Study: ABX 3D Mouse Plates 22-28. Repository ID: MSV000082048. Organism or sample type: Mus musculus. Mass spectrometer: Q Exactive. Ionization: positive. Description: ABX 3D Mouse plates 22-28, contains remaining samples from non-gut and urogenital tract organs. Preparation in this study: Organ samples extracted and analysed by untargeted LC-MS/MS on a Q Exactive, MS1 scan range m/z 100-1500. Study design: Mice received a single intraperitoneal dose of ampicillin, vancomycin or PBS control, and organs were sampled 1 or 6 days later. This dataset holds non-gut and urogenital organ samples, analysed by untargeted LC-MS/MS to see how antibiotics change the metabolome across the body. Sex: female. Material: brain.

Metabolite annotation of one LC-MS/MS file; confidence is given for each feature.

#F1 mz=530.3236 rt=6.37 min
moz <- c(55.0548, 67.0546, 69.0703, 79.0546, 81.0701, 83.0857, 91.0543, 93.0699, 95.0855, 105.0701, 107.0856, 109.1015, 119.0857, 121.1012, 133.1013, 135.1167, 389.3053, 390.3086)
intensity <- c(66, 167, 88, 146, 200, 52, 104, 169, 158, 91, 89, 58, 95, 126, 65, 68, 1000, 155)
assignment <- c("C4H7+", "C5H7+", "C5H9+", "C6H7+", "C6H9+", "C6H11+", "C7H7+", "C7H9+", "C7H11+", "C8H9+", "C8H11+", "C8H13+", "C9H11+", "C9H13+", "C10H13+", "C10H15+", "C25H41O3+", NA)
Interpretation: [M+H]+ of LPE 22:4, C27H48NO7P (rule-based lipid annotation).

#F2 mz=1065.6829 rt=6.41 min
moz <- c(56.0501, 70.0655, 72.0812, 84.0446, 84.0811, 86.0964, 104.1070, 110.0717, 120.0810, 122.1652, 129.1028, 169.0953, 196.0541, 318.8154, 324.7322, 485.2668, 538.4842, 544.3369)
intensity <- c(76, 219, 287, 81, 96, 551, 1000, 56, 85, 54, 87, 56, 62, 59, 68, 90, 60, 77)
assignment <- c("C3H6N+", "C4H8N+", "C4H10N+", "C4H6NO+", "C5H10N+", "C5H12N+", "C5H14NO+", NA, "C8H10N+", NA, "C6H13N2O+", "C6H14N2NaO2+", NA, NA, NA, NA, NA, NA)
Interpretation: Ion formula C52H104N2NaO14P2+; adduct and structure open. Likely class: Glycerophospholipids. (p = 0.94)

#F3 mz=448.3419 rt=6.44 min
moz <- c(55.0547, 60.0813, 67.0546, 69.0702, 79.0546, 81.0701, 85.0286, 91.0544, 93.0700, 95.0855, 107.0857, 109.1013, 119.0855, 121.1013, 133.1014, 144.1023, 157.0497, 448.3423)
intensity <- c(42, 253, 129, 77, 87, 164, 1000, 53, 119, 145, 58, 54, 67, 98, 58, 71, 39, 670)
assignment <- c("C4H7+", "C3H10N+", "C5H7+", "C5H9+", "C6H7+", "C6H9+", "C4H5O2+", "C7H7+", "C7H9+", "C7H11+", "C8H11+", "C8H13+", "C9H11+", "C9H13+", "C10H13+", "C7H14NO2+", "C7H9O4+", "C27H46NO4+ (precursor)")
Interpretation: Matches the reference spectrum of CAR 20:4: C27H45NO4, ion [M+H]+. (acylcarnitine)

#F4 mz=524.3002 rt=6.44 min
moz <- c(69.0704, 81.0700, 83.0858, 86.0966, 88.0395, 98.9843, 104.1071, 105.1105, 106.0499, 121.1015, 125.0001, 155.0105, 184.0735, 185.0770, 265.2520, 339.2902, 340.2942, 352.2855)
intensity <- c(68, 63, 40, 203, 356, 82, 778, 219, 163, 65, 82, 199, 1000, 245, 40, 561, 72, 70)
assignment <- c("C5H9+", "C6H9+", "C6H11+", "C5H12N+", "C3H6NO2+", "H4O4P+", "C5H14NO+", NA, "C3H8NO3+", "C9H13+", "C2H6O4P+", "C3H8O5P+", "C5H15NO4P+", NA, NA, "C21H39O3+", NA, "C21H38NO3+")
Interpretation: Lipid LPS 18:1 (C24H46NO9P, [M+H]+); chains and positions are not fixed. (p = 0.91)

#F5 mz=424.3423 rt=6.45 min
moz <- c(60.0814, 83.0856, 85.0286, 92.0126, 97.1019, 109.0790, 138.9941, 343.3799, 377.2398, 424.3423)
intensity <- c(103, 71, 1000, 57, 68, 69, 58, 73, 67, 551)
assignment <- c("C3H10N+", "C6H11+", "C4H5O2+", NA, "C7H13+", NA, NA, NA, NA, "C25H46NO4+ (precursor)")
Interpretation: Ion formula C25H46NO4+; adduct and structure open. Likely class: Fatty Acyls. (p = 1.00)

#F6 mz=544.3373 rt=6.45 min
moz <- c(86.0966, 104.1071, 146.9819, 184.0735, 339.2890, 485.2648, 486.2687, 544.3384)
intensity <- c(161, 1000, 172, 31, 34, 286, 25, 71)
assignment <- c("C5H12N+", "C5H14NO+", "C2H5NaO4P+", NA, "C21H39O3+", "C23H43NaO7P+ (C3H9N lost)", NA, "C26H52NNaO7P+ (precursor)")
Interpretation: Lipid LPC 18:1 (C26H52NO7P, [M+Na]+), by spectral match. Belongs to lysophosphatidylcholine.

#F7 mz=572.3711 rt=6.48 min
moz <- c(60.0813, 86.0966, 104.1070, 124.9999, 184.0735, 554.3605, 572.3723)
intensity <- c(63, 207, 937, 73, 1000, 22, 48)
assignment <- c("C3H10N+", "C5H12N+", "C5H14NO+", "C2H6O4P+", "C5H15NO4P+", NA, "C30H55NO7P+ (precursor)")
Interpretation: lysophosphatidylcholine; LPC 22:4; C30H54NO7P; [M+H]+.

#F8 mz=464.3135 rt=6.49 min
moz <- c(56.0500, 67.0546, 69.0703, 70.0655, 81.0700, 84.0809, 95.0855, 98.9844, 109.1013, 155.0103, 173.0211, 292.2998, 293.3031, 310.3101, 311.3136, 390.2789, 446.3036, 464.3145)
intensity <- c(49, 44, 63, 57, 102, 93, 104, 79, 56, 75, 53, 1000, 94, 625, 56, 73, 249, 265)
assignment <- c("C3H6N+", "C5H7+", "C5H9+", "C4H8N+", "C6H9+", "C5H10N+", "C7H11+", "H4O4P+", "C8H13+", "C3H8O5P+", "C3H10O6P+", "C20H38N+", NA, "C20H40NO+", NA, NA, "C23H45NO5P+ (H2O lost)", "C23H47NO6P+ (precursor)")
Interpretation: Ion C23H47NO6P+, likely [M+H]+ of C23H46NO6P; structure open. Likely class: Glycerophospholipids. (p = 0.98).
Chance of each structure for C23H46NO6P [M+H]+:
- CCCCCC=CCC=CCCCCCCCCNCCOP(=O)(O)OCC(O)CO (in silico) (0.13)
- something else (0.87)
